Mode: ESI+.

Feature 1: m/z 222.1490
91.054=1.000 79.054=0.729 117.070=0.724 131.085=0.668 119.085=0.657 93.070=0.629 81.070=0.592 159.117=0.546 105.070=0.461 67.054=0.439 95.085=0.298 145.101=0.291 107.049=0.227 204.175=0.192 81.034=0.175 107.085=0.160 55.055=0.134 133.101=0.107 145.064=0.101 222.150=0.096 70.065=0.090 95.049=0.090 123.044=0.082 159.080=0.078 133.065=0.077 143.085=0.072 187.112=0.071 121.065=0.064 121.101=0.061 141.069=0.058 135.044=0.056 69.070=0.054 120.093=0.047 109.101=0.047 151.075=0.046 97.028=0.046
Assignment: Ion formula probably C13H20NO2+. Confidence 0.80. Eluted at 3.1 min.
Fragment ions: 55.055 = C4H7+; 67.054 = C5H7+; 69.070 = C5H9+; 70.065 = C4H8N+; 79.054 = C6H7+; 81.034 = C5H5O+; 81.070 = C6H9+; 91.054 = C7H7+; 93.070 = C7H9+; 95.049 = C6H7O+; 95.085 = C7H11+; 97.028 = C5H5O2+; 105.070 = C8H9+; 107.049 = C7H7O+; 107.085 = C8H11+; 109.101 = C8H13+; 117.070 = C9H9+; 119.085 = C9H11+; 121.065 = C8H9O+; 121.101 = C9H13+; 123.044 = C7H7O2+ loss of C6H13N; 131.085 = C10H11+ loss of C3H9NO2; 133.065 = C9H9O+ loss of C4H11NO; 133.101 = C10H13+ loss of C3H7NO2; 135.044 = C8H7O2+ loss of C5H13N; 141.069 = C11H9+ loss of C2H11NO2; 143.085 = C11H11+ loss of C2H9NO2; 145.064 = C10H9O+ loss of C3H11NO; 145.101 = C11H13+ loss of C2H7NO2; 151.075 = C9H11O2+ loss of C4H9N; 159.080 = C11H11O+ loss of C2H9NO; 159.117 = C12H15+ loss of CH5NO2; 187.112 = C13H15O+ loss of H2O + NH3; 222.150 = C13H20NO2+ (precursor)

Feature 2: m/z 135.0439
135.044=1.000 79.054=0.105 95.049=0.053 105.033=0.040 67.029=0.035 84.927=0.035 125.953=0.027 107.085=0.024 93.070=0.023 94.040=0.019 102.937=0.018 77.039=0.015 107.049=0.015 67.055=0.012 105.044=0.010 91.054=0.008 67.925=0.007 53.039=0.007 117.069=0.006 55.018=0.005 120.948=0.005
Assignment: Composition C8H7O2+; not identified further. Confidence 0.93. Eluted at 3.5 min.
Fragment ions: 53.039 = C4H5+ loss of C4H2O2; 55.018 = C3H3O+ loss of C5H4O; 77.039 = C6H5+ loss of C2H2O2; 79.054 = C6H7+ loss of C2O2; 91.054 = C7H7+ loss of CO2; 105.033 = C7H5O+ loss of CH2O; 107.049 = C7H7O+ loss of CO; 135.044 = C8H7O2+ (precursor)

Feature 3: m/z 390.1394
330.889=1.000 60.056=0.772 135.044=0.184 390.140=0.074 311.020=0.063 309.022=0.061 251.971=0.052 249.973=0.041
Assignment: No annotation. Eluted at 2.6 min.

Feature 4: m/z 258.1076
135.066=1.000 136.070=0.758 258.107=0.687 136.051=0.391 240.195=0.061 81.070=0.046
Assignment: No confident match or formula. Eluted at 3.0 min.

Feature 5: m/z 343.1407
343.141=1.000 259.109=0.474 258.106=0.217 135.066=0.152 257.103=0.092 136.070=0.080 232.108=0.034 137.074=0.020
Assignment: Not annotated. Eluted at 3.0 min.

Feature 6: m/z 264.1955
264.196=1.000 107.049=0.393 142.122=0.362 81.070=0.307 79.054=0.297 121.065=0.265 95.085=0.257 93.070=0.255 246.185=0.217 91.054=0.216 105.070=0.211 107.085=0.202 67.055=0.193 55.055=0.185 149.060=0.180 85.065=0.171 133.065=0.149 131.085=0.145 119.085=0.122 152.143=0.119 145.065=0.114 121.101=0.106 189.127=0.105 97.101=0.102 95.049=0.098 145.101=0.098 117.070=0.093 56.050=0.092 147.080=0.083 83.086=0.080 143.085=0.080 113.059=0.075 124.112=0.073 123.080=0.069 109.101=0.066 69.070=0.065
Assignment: Composition C16H26NO2+; not identified further. Confidence 0.98. Eluted at 3.3 min.
Fragment ions: 55.055 = C4H7+; 56.050 = C3H6N+; 67.055 = C5H7+; 69.070 = C5H9+; 79.054 = C6H7+; 81.070 = C6H9+; 83.086 = C6H11+; 85.065 = C5H9O+; 91.054 = C7H7+; 93.070 = C7H9+; 95.049 = C6H7O+; 95.085 = C7H11+; 97.101 = C7H13+; 105.070 = C8H9+; 107.049 = C7H7O+; 107.085 = C8H11+; 109.101 = C8H13+; 113.059 = C6H9O2+; 117.070 = C9H9+; 119.085 = C9H11+; 121.065 = C8H9O+; 121.101 = C9H13+; 123.080 = C8H11O+; 124.112 = C8H14N+; 131.085 = C10H11+; 133.065 = C9H9O+; 142.122 = C8H16NO+; 143.085 = C11H11+; 145.065 = C10H9O+; 145.101 = C11H13+; 147.080 = C10H11O+; 149.060 = C9H9O2+; 152.143 = C10H18N+; 189.127 = C13H17O+ loss of C3H9NO; 246.185 = C16H24NO+ loss of H2O; 264.196 = C16H26NO2+ (precursor)

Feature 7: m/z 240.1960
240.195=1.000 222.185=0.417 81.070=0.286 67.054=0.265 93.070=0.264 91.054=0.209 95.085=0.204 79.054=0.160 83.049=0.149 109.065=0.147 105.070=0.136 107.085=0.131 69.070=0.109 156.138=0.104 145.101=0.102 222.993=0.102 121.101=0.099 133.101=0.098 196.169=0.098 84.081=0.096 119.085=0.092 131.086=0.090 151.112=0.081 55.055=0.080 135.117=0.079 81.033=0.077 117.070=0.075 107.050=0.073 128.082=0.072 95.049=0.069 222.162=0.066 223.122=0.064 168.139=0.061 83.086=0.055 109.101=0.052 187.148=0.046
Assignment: Composition C14H26NO2+; not identified further. Confidence 0.99. Eluted at 2.8 min.
Fragment ions: 55.055 = C4H7+; 67.054 = C5H7+; 69.070 = C5H9+; 79.054 = C6H7+; 81.033 = C5H5O+; 81.070 = C6H9+; 83.049 = C5H7O+; 83.086 = C6H11+; 84.081 = C5H10N+; 91.054 = C7H7+; 93.070 = C7H9+; 95.049 = C6H7O+; 95.085 = C7H11+; 105.070 = C8H9+; 107.050 = C7H7O+; 107.085 = C8H11+; 109.065 = C7H9O+; 109.101 = C8H13+; 117.070 = C9H9+; 119.085 = C9H11+; 121.101 = C9H13+; 131.086 = C10H11+; 135.117 = C10H15+; 145.101 = C11H13+ loss of C3H13NO2; 151.112 = C10H15O+ loss of C4H11NO; 156.138 = C9H18NO+ loss of C5H8O; 187.148 = C14H19+ loss of 2 H2O + NH3; 196.169 = C12H22NO+ loss of C2H4O; 222.162 = C14H22O2+•; 222.185 = C14H24NO+ loss of H2O; 240.195 = C14H26NO2+ (precursor)

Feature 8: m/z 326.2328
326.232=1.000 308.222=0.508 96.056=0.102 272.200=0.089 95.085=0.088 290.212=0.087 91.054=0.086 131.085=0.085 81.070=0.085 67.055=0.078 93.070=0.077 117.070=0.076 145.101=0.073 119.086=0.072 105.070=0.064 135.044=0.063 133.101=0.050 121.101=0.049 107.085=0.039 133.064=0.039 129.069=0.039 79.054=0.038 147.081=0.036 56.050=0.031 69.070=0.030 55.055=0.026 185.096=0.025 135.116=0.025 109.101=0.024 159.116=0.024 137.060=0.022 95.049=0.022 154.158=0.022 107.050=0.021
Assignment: Ion formula probably C18H32NO4+. Confidence 0.70. Eluted at 3.2 min.
Fragment ions: 55.055 = C4H7+; 56.050 = C3H6N+; 67.055 = C5H7+; 69.070 = C5H9+; 79.054 = C6H7+; 81.070 = C6H9+; 91.054 = C7H7+; 93.070 = C7H9+; 95.049 = C6H7O+; 95.085 = C7H11+; 105.070 = C8H9+; 107.050 = C7H7O+; 107.085 = C8H11+; 109.101 = C8H13+; 117.070 = C9H9+; 119.086 = C9H11+; 121.101 = C9H13+; 129.069 = C10H9+; 131.085 = C10H11+; 133.064 = C9H9O+; 133.101 = C10H13+; 135.044 = C8H7O2+; 135.116 = C10H15+; 137.060 = C8H9O2+; 145.101 = C11H13+; 147.081 = C10H11O+; 154.158 = C10H20N+; 159.116 = C12H15+; 272.200 = C18H26NO+ loss of 3 H2O; 290.212 = C18H28NO2+ loss of 2 H2O; 308.222 = C18H30NO3+ loss of H2O; 326.232 = C18H32NO4+ (precursor)

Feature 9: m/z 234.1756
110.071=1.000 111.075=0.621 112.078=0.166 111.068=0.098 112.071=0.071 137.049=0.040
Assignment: Unassigned. Eluted at 2.7 min.

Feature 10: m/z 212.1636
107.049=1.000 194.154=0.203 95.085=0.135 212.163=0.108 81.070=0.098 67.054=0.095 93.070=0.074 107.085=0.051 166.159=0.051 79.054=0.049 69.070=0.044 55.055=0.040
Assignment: Composition C12H22NO2+; not identified further. Confidence 1.00. Eluted at 3.2 min.
Fragment ions: 55.055 = C4H7+; 67.054 = C5H7+; 69.070 = C5H9+; 79.054 = C6H7+; 81.070 = C6H9+; 93.070 = C7H9+; 95.085 = C7H11+; 107.049 = C7H7O+; 107.085 = C8H11+; 166.159 = C11H20N+ loss of CH2O2; 194.154 = C12H20NO+ loss of H2O; 212.163 = C12H22NO2+ (precursor)

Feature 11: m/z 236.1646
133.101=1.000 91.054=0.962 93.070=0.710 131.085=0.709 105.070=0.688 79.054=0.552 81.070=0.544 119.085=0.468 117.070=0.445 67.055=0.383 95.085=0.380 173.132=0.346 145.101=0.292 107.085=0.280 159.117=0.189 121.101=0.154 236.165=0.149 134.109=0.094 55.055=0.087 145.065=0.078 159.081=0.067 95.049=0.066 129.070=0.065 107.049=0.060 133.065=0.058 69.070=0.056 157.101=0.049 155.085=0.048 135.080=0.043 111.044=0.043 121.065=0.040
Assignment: Composition C14H22NO2+; not identified further. Confidence 1.00. Eluted at 3.5 min.
Fragment ions: 55.055 = C4H7+; 67.055 = C5H7+; 69.070 = C5H9+; 79.054 = C6H7+; 81.070 = C6H9+; 91.054 = C7H7+; 93.070 = C7H9+; 95.049 = C6H7O+; 95.085 = C7H11+; 105.070 = C8H9+; 107.049 = C7H7O+; 107.085 = C8H11+; 111.044 = C6H7O2+; 117.070 = C9H9+; 119.085 = C9H11+; 121.065 = C8H9O+; 121.101 = C9H13+; 129.070 = C10H9+; 131.085 = C10H11+; 133.065 = C9H9O+; 133.101 = C10H13+; 135.080 = C9H11O+; 145.101 = C11H13+ loss of C3H9NO2; 155.085 = C12H11+ loss of C2H11NO2; 157.101 = C12H13+ loss of C2H9NO2; 159.081 = C11H11O+ loss of C3H11NO; 159.117 = C12H15+ loss of C2H7NO2; 173.132 = C13H17+ loss of CH5NO2; 236.165 = C14H22NO2+ (precursor)

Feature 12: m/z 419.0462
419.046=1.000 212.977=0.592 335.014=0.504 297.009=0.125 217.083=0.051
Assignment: Not annotated. Eluted at 3.6 min.

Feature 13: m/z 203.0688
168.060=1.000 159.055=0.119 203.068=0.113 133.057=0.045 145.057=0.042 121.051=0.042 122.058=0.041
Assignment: No confident match or formula. Eluted at 2.6 min.

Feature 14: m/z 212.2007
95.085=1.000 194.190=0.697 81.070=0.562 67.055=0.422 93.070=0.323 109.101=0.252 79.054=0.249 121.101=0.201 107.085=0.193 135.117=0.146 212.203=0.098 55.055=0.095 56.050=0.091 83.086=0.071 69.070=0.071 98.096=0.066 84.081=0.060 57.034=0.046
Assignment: Likely formula C13H25NO ([M+H]+, ion C13H26NO+). Confidence 0.92. Eluted at 3.3 min.
Fragment ions: 55.055 = C4H7+; 56.050 = C3H6N+; 57.034 = C3H5O+; 67.055 = C5H7+; 69.070 = C5H9+; 79.054 = C6H7+; 81.070 = C6H9+; 83.086 = C6H11+; 84.081 = C5H10N+; 93.070 = C7H9+; 95.085 = C7H11+; 98.096 = C6H12N+; 107.085 = C8H11+; 109.101 = C8H13+; 135.117 = C10H15+ loss of C3H11NO; 194.190 = C13H24N+ loss of H2O; 212.203 = C13H26NO+ (precursor)

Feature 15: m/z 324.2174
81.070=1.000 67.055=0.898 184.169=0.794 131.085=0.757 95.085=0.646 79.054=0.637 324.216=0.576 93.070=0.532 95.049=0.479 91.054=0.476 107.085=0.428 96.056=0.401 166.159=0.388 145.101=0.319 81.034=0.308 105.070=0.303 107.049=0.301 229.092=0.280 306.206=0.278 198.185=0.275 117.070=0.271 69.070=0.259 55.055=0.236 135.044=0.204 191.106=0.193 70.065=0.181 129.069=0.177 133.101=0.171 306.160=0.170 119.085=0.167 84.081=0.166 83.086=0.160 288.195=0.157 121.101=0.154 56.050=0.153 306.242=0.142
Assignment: Composition C18H30NO4+; not identified further. Confidence 0.95. Eluted at 3.4 min.
Fragment ions: 55.055 = C4H7+; 56.050 = C3H6N+; 67.055 = C5H7+; 69.070 = C5H9+; 70.065 = C4H8N+; 79.054 = C6H7+; 81.034 = C5H5O+; 81.070 = C6H9+; 83.086 = C6H11+; 84.081 = C5H10N+; 91.054 = C7H7+; 93.070 = C7H9+; 95.049 = C6H7O+; 95.085 = C7H11+; 105.070 = C8H9+; 107.049 = C7H7O+; 107.085 = C8H11+; 117.070 = C9H9+; 119.085 = C9H11+; 121.101 = C9H13+; 129.069 = C10H9+; 131.085 = C10H11+; 133.101 = C10H13+; 135.044 = C8H7O2+; 145.101 = C11H13+; 166.159 = C11H20N+; 184.169 = C11H22NO+; 191.106 = C12H15O2+; 198.185 = C12H24NO+; 288.195 = C18H26NO2+ loss of 2 H2O; 306.206 = C18H28NO3+ loss of H2O; 324.216 = C18H30NO4+ (precursor)

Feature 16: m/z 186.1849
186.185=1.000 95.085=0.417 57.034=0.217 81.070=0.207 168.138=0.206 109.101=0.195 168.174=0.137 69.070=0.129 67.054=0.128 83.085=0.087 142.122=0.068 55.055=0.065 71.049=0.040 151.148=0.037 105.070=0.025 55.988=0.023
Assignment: Likely formula C11H23NO ([M+H]+, ion C11H24NO+). Confidence 0.93. Eluted at 2.8 min.
Fragment ions: 55.055 = C4H7+; 57.034 = C3H5O+; 67.054 = C5H7+; 69.070 = C5H9+; 71.049 = C4H7O+; 81.070 = C6H9+; 83.085 = C6H11+; 95.085 = C7H11+ loss of C4H13NO; 109.101 = C8H13+ loss of C3H11NO; 142.122 = C8H16NO+ loss of C3H8; 151.148 = C11H19+ loss of H2O + NH3; 168.174 = C11H22N+ loss of H2O; 186.185 = C11H24NO+ (precursor)

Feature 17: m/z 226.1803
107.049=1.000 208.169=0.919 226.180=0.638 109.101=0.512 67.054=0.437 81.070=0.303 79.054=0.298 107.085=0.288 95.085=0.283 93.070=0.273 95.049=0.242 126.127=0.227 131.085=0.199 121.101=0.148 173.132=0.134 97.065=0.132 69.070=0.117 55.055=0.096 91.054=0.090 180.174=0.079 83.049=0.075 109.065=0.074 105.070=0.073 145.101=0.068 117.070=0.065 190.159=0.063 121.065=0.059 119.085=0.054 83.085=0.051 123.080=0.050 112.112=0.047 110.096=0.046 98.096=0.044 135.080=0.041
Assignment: Composition C13H24NO2+; not identified further. Confidence 1.00. Eluted at 3.5 min.
Fragment ions: 55.055 = C4H7+; 67.054 = C5H7+; 69.070 = C5H9+; 79.054 = C6H7+; 81.070 = C6H9+; 83.049 = C5H7O+; 83.085 = C6H11+; 91.054 = C7H7+; 93.070 = C7H9+; 95.049 = C6H7O+; 95.085 = C7H11+; 97.065 = C6H9O+; 98.096 = C6H12N+; 105.070 = C8H9+; 107.049 = C7H7O+; 107.085 = C8H11+; 109.065 = C7H9O+; 109.101 = C8H13+; 110.096 = C7H12N+; 112.112 = C7H14N+; 117.070 = C9H9+; 119.085 = C9H11+; 121.065 = C8H9O+; 121.101 = C9H13+; 123.080 = C8H11O+; 126.127 = C8H16N+; 131.085 = C10H11+ loss of C3H13NO2; 145.101 = C11H13+ loss of C2H11NO2; 173.132 = C13H17+ loss of 2 H2O + NH3; 180.174 = C12H22N+ loss of CH2O2; 190.159 = C13H20N+ loss of 2 H2O; 208.169 = C13H22NO+ loss of H2O; 226.180 = C13H24NO2+ (precursor)

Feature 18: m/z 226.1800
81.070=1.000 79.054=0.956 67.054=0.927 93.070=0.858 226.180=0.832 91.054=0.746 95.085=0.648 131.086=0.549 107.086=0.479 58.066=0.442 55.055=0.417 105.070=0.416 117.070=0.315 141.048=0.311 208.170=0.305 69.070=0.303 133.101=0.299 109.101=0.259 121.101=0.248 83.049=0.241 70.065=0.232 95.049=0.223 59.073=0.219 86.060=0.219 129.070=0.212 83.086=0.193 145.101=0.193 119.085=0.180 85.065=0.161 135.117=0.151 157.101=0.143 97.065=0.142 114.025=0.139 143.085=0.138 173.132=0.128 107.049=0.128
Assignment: Composition C13H24NO2+; not identified further. Confidence 0.99. Eluted at 2.7 min.
Fragment ions: 55.055 = C4H7+; 58.066 = C3H8N+; 67.054 = C5H7+; 69.070 = C5H9+; 70.065 = C4H8N+; 79.054 = C6H7+; 81.070 = C6H9+; 83.049 = C5H7O+; 83.086 = C6H11+; 85.065 = C5H9O+; 86.060 = C4H8NO+; 91.054 = C7H7+; 93.070 = C7H9+; 95.049 = C6H7O+; 95.085 = C7H11+; 97.065 = C6H9O+; 105.070 = C8H9+; 107.049 = C7H7O+; 107.086 = C8H11+; 109.101 = C8H13+; 117.070 = C9H9+; 119.085 = C9H11+; 121.101 = C9H13+; 131.086 = C10H11+ loss of C3H13NO2; 133.101 = C10H13+ loss of C3H11NO2; 135.117 = C10H15+ loss of C3H9NO2; 145.101 = C11H13+ loss of C2H11NO2; 173.132 = C13H17+ loss of 2 H2O + NH3; 208.170 = C13H22NO+ loss of H2O; 226.180 = C13H24NO2+ (precursor)

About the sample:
Source given for the study: environmental samples
Acquired on: Q Exactive
This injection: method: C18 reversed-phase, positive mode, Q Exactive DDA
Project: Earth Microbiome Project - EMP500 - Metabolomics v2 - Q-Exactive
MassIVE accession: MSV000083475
